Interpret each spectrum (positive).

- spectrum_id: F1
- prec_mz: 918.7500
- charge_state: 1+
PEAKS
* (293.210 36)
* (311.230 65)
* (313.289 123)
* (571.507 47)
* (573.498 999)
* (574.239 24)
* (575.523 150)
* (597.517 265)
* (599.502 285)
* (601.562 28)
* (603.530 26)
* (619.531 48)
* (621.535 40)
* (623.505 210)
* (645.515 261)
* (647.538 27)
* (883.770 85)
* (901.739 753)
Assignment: The ion is C59H100NO6+. Confidence 1.00. Eluted at 1600 s.
Peaks: 313.289 = C23H37+ | 571.507 = C38H67O3+ | 575.523 = C34H71O6+ | 599.502 = C39H67O4+ | 619.531 = C39H71O5+ | 623.505 = C41H67O4+ | 645.515 = C43H67NO3+•

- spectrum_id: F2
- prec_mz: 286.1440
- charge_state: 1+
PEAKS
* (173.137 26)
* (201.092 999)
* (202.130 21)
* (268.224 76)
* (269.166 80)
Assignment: The ion is C17H20NO3+. Confidence 0.93. Eluted at 251 s.
Peaks: 201.092 = C13H13O2+ (loss of C4H7NO)

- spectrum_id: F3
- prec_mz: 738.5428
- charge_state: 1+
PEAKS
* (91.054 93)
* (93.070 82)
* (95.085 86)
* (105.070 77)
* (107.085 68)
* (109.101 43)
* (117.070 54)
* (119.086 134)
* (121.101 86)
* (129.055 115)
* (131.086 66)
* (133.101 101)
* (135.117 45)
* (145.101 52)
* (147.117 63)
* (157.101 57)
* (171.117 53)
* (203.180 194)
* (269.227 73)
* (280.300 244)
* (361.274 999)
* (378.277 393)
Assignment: The ion is C42H77NO7P+. Confidence 1.00. Eluted at 1275 s.
Peaks: 91.054 = C7H7+ | 93.070 = C7H9+ | 95.085 = C7H11+ | 105.070 = C8H9+ | 107.085 = C8H11+ | 109.101 = C8H13+ | 117.070 = C9H9+ | 119.086 = C9H11+ | 121.101 = C9H13+ | 129.055 = C6H9O3+ | 131.086 = C10H11+ | 133.101 = C10H13+ | 135.117 = C10H15+ | 145.101 = C11H13+ | 147.117 = C11H15+ | 157.101 = C12H13+ | 171.117 = C13H15+ | 203.180 = C15H23+ | 269.227 = C20H29+ | 280.300 = C19H38N+ | 361.274 = C23H37O3+ | 378.277 = C19H41NO4P+

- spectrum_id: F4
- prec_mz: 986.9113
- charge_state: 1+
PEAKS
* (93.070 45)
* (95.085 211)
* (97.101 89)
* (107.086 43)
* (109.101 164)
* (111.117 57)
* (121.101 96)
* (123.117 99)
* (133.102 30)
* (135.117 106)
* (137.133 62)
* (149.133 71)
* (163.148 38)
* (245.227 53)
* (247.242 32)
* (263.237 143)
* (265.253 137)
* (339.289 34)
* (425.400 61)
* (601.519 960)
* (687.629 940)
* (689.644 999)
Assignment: triacylglycerol; TG 60:3; C63H116O6; [M+NH4]+. Eluted at 1824 s.
Peaks: 93.070 = C7H9+ | 95.085 = C7H11+ | 97.101 = C7H13+ | 107.086 = C8H11+ | 109.101 = C8H13+ | 111.117 = C8H15+ | 121.101 = C9H13+ | 123.117 = C9H15+ | 135.117 = C10H15+ | 137.133 = C10H17+ | 149.133 = C11H17+ | 245.227 = C18H29+ | 263.237 = C18H31O+ | 265.253 = C18H33O+ | 425.400 = C27H53O3+ | 601.519 = C39H69O4+ | 687.629 = C45H83O4+ | 689.644 = C45H85O4+

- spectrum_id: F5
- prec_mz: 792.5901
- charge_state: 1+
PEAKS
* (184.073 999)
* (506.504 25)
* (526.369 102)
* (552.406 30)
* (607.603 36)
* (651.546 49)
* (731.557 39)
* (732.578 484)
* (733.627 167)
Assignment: ether phosphatidylcholine; PC O-38:6; C46H82NO7P; [M+H]+. Eluted at 1199 s.
Peaks: 184.073 = C5H15NO4P+ | 651.546 = C40H76O4P+

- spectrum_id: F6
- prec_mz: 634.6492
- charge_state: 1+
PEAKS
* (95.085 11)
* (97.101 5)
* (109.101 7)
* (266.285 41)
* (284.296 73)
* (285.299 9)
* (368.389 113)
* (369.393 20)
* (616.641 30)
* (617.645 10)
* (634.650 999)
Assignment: The ion is C42H84NO2+. Confidence 1.00. Eluted at 1538 s.
Peaks: 95.085 = C7H11+ | 97.101 = C7H13+ | 109.101 = C8H13+ | 266.285 = C18H36N+ | 284.296 = C18H38NO+ | 368.389 = C24H50NO+ | 616.641 = C42H82NO+ (loss of H2O) | 634.650 = precursor

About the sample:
Organism or sample type: Homo sapiens
MS platform: LTQ Velos ETD
Sample: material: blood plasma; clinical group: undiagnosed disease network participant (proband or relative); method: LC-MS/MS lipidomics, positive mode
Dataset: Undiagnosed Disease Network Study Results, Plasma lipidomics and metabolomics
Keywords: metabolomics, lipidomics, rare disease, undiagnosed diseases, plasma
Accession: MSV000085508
